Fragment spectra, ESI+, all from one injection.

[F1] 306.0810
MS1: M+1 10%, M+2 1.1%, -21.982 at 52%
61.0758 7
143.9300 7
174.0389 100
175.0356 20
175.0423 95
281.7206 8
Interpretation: Ion C10H13N5NaO5+, likely [M+Na]+ of C10H13N5O5; structure open. Likely class: Purine nucleosides. Another ion of the same compound would help confirm this. Confidence 0.93. RT = 6.1 min Energy setting: 35.
Peaks:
61.0758: C2H9N2+
174.0389: C5H5N5NaO+
175.0356: C5H7N2O5+

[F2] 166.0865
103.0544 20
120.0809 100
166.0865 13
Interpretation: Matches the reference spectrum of Phenylalanine. Formula C9H11NO2, ion [M+H]+, structure NC(Cc1ccccc1)C(=O)O. RT = 6.1 min Energy setting: 35.
Peaks:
103.0544: C8H7+ (CH5NO2 lost)
120.0809: C8H10N+ (CH2O2 lost)
166.0865: C9H12NO2+ (precursor)

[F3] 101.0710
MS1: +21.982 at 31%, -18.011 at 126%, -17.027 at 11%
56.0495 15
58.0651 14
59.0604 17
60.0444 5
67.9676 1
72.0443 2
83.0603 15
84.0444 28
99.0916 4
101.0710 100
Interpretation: Ion C4H9N2O+, likely [M+H]+ of C4H8N2O; structure open. Confidence 0.92. RT = 6.1 min Energy setting: 35.
Peaks:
56.0495: C3H6N+ (CH3NO lost)
58.0651: C3H8N+ (HNCO lost)
59.0604: C2H7N2+ (C2H2O lost)
60.0444: C2H6NO+ (C2H3N lost)
72.0443: C3H6NO+ (CH3N lost)
83.0603: C4H7N2+ (H2O lost)
84.0444: C4H6NO+ (NH3 lost)
101.0710: C4H9N2O+ (precursor)

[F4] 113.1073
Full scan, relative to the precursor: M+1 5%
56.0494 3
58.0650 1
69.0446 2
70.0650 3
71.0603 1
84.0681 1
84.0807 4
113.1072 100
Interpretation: Neutral formula C6H12N2 ([M+H]+); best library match 1,4-Diazabicyclo[2.2.2]octane, SMILES C1CN2CCN1CC2. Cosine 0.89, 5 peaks. RT = 6.1 min Energy setting: 35.
Peaks:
56.0494: C3H6N+ (C3H7N lost)
58.0650: C3H8N+ (C3H5N lost)
70.0650: C4H8N+ (C2H5N lost)
84.0807: C5H10N+ (CH3N lost)
113.1072: C6H13N2+ (precursor)

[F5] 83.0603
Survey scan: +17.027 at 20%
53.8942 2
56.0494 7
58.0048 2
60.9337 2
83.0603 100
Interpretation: Ion C4H7N2+, likely [M+H]+ of C4H6N2; structure open. Confidence 0.94. RT = 6.1 min Energy setting: 35.
Peaks:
56.0494: C3H6N+ (HCN lost)
83.0603: C4H7N2+ (precursor)
Structure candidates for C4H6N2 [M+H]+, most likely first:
Fomepizole, Cc1cn[nH]c1 41%
1-Methylimidazole, Cn1ccnc1 16%
4-methylimidazole, Cc1cnc[nH]1 6%
something else 37%

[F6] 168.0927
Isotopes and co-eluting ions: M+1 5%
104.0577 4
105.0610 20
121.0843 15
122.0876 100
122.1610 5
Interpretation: Unknown. RT = 6.1 min Energy setting: 35.

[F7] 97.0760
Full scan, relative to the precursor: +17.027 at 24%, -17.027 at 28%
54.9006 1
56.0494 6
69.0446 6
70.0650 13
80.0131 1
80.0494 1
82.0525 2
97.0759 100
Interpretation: Ion formula C5H9N2+; adduct and structure open. Confidence 1.00. RT = 6.1 min Energy setting: 35.
Peaks:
56.0494: C3H6N+ (C2H3N lost)
69.0446: C3H5N2+ (C2H4 lost)
70.0650: C4H8N+ (HCN lost)
80.0494: C5H6N+ (NH3 lost)
97.0759: C5H9N2+ (precursor)

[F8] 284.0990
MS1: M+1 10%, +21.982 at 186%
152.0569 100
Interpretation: Ion C10H14N5O5+, likely [M+H]+ of C10H13N5O5; structure open. Likely class: Purine nucleosides. Confidence 1.00. RT = 6.2 min Energy setting: 35.
Peaks:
152.0569: C5H6N5O+
Structure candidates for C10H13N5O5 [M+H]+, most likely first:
Guanosine, Nc1nc2c(ncn2C2OC(CO)C(O)C2O)c(=O)[nH]1 35%
something else 65%

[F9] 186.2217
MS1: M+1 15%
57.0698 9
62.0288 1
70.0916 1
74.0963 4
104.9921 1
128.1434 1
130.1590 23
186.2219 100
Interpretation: Ion formula C12H28N+; adduct and structure open. Confidence 1.00. RT = 6.2 min Energy setting: 35.
Peaks:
57.0698: C4H9+
74.0963: C4H12N+
128.1434: C8H18N+ (C4H10 lost)
130.1590: C8H20N+ (C4H8 lost)
186.2219: C12H28N+ (precursor)

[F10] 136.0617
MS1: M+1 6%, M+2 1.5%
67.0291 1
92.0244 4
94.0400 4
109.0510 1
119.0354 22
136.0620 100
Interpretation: Level 2: Adenine | C5H5N5 | [M+H]+ | c1(N)ncnc2[nH]cnc12. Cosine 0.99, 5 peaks. RT = 6.2 min Energy setting: 35.
Peaks:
67.0291: C3H3N2+ (C2H3N3 lost)
92.0244: C4H2N3+ (CH4N2 lost)
94.0400: C4H4N3+ (CH2N2 lost)
109.0510: C4H5N4+ (HCN lost)
119.0354: C5H3N4+ (NH3 lost)
136.0620: C5H6N5+ (precursor)

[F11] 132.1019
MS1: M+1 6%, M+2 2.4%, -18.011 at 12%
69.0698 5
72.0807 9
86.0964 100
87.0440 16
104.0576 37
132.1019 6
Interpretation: Ion C6H14NO2+, likely [M+H]+ of C6H13NO2; structure open. Likely class: Carboxylic acids and derivatives. Confidence 0.98. RT = 6.2 min Energy setting: 35.
Peaks:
69.0698: C5H9+ (CH5NO2 lost)
72.0807: C4H10N+ (C2H4O2 lost)
86.0964: C5H12N+ (CH2O2 lost)
87.0440: C4H7O2+ (C2H7N lost)
132.1019: C6H14NO2+ (precursor)
Structure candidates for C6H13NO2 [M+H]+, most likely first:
Leucine, CC(C)CC(N)C(=O)O 44%
Isoleucine, CCC(C)C(N)C(=O)O 9%
something else 47%

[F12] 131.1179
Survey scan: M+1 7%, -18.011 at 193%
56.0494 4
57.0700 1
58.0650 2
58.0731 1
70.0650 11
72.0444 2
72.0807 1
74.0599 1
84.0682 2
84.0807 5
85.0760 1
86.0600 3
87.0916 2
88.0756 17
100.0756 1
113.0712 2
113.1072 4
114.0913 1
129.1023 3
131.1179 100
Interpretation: [M+H]+ of C6H14N2O. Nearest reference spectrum 1-Piperazineethanol, C1CNCCN1CCO; the fit is partial, so an isomer is as likely. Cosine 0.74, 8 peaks. RT = 6.2 min Energy setting: 35.
Peaks:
56.0494: C3H6N+ (C3H9NO lost)
58.0650: C3H8N+ (C3H7NO lost)
70.0650: C4H8N+ (C2H7NO lost)
84.0807: C5H10N+ (CH5NO lost)
88.0756: C4H10NO+ (C2H5N lost)
113.1072: C6H13N2+ (H2O lost)
131.1179: C6H15N2O+ (precursor)

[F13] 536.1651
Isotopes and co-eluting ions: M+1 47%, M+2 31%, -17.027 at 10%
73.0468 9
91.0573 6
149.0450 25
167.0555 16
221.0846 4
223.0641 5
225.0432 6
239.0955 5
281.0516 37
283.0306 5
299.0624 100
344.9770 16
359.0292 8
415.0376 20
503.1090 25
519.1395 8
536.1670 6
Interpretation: Unknown. RT = 6.2 min Energy setting: 35.

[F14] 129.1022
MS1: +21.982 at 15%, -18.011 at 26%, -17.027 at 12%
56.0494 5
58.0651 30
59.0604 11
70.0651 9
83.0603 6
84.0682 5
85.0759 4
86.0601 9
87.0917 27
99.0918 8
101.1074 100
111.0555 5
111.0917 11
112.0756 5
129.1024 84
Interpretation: Ion C6H13N2O+, likely [M+H]+ of C6H12N2O; structure open. Confidence 0.98. RT = 6.2 min Energy setting: 35.
Peaks:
56.0494: C3H6N+ (C3H7NO lost)
58.0651: C3H8N+ (C3H5NO lost)
59.0604: C2H7N2+ (C4H6O lost)
70.0651: C4H8N+ (C2H5NO lost)
83.0603: C4H7N2+ (C2H6O lost)
85.0759: C4H9N2+ (C2H4O lost)
86.0601: C4H8NO+ (C2H5N lost)
87.0917: C4H11N2+ (C2H2O lost)
99.0918: C5H11N2+ (CH2O lost)
101.1074: C5H13N2+ (CO lost)
111.0917: C6H11N2+ (H2O lost)
112.0756: C6H10NO+ (NH3 lost)
129.1024: C6H13N2O+ (precursor)
Structure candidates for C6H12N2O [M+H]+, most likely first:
4-methylpiperazine-1-carbaldehyde, CN1CCN(C=O)CC1 35%
1-Acetylpiperazine, CC(=O)N1CCNCC1 4%
something else 61%

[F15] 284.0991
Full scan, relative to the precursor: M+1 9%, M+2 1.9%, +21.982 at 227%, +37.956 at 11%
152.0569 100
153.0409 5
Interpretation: Ion C10H14N5O5+, likely [M+H]+ of C10H13N5O5; structure open. Confidence 1.00. RT = 6.2 min Energy setting: 35.
Peaks:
152.0569: C5H6N5O+
153.0409: C5H5N4O2+
Structure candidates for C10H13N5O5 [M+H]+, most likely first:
Guanosine, Nc1nc2c(ncn2C2OC(CO)C(O)C2O)c(=O)[nH]1 35%
something else 65%

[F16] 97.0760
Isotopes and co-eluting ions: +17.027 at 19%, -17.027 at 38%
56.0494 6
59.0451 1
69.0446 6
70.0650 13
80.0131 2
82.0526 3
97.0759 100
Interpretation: Ion formula C5H9N2+; adduct and structure open. Confidence 1.00. RT = 6.2 min Energy setting: 35.
Peaks:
56.0494: C3H6N+ (C2H3N lost)
69.0446: C3H5N2+ (C2H4 lost)
70.0650: C4H8N+ (HCN lost)
97.0759: C5H9N2+ (precursor)

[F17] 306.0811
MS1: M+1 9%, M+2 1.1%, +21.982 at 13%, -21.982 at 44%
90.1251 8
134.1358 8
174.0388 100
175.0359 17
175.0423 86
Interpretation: Ion C10H13N5NaO5+, likely [M+Na]+ of C10H13N5O5; structure open. Likely class: Purine nucleosides. Another ion of the same compound would help confirm this. Confidence 0.93. RT = 6.2 min Energy setting: 35.
Peaks:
174.0388: C5H5N5NaO+

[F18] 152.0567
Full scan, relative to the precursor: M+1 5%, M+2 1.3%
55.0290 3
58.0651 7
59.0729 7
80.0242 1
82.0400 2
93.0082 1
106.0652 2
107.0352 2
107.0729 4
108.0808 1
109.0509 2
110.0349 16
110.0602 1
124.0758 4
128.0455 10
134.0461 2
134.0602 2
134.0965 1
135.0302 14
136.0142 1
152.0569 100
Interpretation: Ion formula C5H6N5O+; adduct and structure open. Confidence 1.00. RT = 6.2 min Energy setting: 35.
Peaks:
55.0290: C2H3N2+ (C3H3N3O lost)
80.0242: C3H2N3+ (C2H4N2O lost)
82.0400: C3H4N3+ (C2H2N2O lost)
93.0082: C4HN2O+ (CH5N3 lost)
107.0352: C4H3N4+ (CH3NO lost)
109.0509: C4H5N4+ (HNCO lost)
110.0349: C4H4N3O+ (CH2N2 lost)
134.0461: C5H4N5+ (H2O lost)
135.0302: C5H3N4O+ (NH3 lost)
152.0569: C5H6N5O+ (precursor)

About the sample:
Species: Homo sapiens
Instrument: Thermo Orbitrap Fusion Lumos Tribrid
Method: HILIC positive mode
Material: pre-infusion CD19 CAR-T cells
Clinical group: leukemia
Sample: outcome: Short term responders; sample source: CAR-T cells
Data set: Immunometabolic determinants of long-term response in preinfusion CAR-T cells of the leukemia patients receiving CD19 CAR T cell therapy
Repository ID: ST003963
